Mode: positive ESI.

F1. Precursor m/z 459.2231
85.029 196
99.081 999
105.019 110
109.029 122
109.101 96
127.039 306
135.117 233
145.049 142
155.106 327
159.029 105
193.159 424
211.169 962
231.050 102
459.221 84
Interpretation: Ion formula C22H35O10+; adduct and structure open. Estimated probability 0.96. tR 311 s.
Peaks: 459.221 = C22H35O10+ (precursor); 231.050 = C9H11O7+; 211.169 = C13H23O2+; 193.159 = C13H21O+; 159.029 = C6H7O5+; 155.106 = C9H15O2+; 145.049 = C6H9O4+; 135.117 = C10H15+; 127.039 = C6H7O3+; 109.101 = C8H13+; 109.029 = C6H5O2+; 105.019 = C3H5O4+; 99.081 = C6H11O+; 85.029 = C4H5O2+

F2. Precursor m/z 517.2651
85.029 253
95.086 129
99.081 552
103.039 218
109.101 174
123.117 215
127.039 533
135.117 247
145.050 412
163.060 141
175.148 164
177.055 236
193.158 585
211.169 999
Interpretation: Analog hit: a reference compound | CC1CCC2(O1)C(C)(C)CC(OC1OC(COC3OCC(O)(CO)C3O)C(O)C(O)C1O)CC2(C)O | [M+H-H2O]+ | delta +12.0000 | +C. Ion formula C25H41O11+. The link is tentative. tR 312 s.
Peaks: 211.169 = C13H23O2+; 193.158 = C13H21O+; 175.148 = C13H19+; 145.050 = C6H9O4+; 135.117 = C10H15+; 127.039 = C6H7O3+; 123.117 = C9H15+; 109.101 = C8H13+; 99.081 = C6H11O+; 95.086 = C7H11+; 85.029 = C4H5O2+

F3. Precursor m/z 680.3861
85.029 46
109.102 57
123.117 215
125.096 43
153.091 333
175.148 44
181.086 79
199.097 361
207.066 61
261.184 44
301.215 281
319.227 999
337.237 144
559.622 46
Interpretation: C32H58NO14+; most likely C32H54O14 as [M+NH4]+. No structure assigned. Estimated probability 0.93. tR 313 s.
Peaks: 337.237 = C20H33O4+; 319.227 = C20H31O3+; 301.215 = C20H29O2+; 261.184 = C17H25O2+; 207.066 = C11H11O4+; 199.097 = C10H15O4+; 181.086 = C10H13O3+; 175.148 = C13H19+; 153.091 = C9H13O2+; 125.096 = C8H13O+; 123.117 = C9H15+; 109.102 = C8H13+; 85.029 = C4H5O2+

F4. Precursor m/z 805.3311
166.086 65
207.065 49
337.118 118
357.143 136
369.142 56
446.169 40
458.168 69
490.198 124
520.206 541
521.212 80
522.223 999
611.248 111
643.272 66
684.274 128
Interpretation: C41H49N4O13+; most likely C41H48N4O13 as [M+H]+. No structure assigned. Likely class: Tetrapyrroles and derivatives. Estimated probability 0.94. tR 314 s.
Peaks: 684.274 = C34H42N3O12+ (loss of C7H7NO); 522.223 = C28H32N3O7+; 520.206 = C28H30N3O7+; 490.198 = C27H28N3O6+; 458.168 = C20H28NO11+; 357.143 = C19H21N2O5+; 337.118 = C19H17N2O4+; 207.065 = C11H11O4+; 166.086 = C9H12NO2+

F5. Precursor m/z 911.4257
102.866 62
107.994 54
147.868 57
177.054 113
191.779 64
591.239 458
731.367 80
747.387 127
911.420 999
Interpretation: Unknown. tR 319 s.

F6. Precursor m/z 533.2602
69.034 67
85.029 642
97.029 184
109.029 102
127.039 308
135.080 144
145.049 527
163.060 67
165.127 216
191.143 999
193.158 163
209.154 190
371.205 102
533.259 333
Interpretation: Ion formula C25H41O12+; adduct and structure open. Estimated probability 0.98. tR 320 s.
Peaks: 533.259 = C25H41O12+ (precursor); 371.205 = C19H31O7+ (loss of C6H10O5); 209.154 = C13H21O2+; 193.158 = C13H21O+; 191.143 = C13H19O+; 165.127 = C11H17O+; 163.060 = C6H11O5+; 145.049 = C6H9O4+; 135.080 = C9H11O+; 127.039 = C6H7O3+; 109.029 = C6H5O2+; 97.029 = C5H5O2+; 85.029 = C4H5O2+; 69.034 = C4H5O+

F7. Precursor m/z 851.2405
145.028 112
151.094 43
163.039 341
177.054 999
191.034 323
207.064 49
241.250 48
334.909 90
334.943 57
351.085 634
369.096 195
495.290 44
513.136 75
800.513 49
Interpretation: Unknown. tR 330 s.

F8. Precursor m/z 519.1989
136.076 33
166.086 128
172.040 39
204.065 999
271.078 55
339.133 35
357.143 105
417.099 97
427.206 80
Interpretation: No confident match or formula. tR 332 s.

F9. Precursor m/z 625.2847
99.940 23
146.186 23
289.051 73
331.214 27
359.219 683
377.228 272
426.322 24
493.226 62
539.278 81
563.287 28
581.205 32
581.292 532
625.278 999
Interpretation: No annotation. tR 338 s.

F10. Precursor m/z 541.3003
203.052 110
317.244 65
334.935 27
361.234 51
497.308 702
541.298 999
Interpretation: No annotation. tR 341 s.

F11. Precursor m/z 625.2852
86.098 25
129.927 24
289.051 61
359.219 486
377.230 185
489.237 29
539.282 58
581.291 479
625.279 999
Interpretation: No confident match or formula. tR 341 s.

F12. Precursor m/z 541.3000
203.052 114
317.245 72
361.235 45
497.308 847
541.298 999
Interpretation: No annotation. tR 342 s.

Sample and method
Organism or sample type: Iris germanica
Instrument: Orbitrap Fusion
Sample: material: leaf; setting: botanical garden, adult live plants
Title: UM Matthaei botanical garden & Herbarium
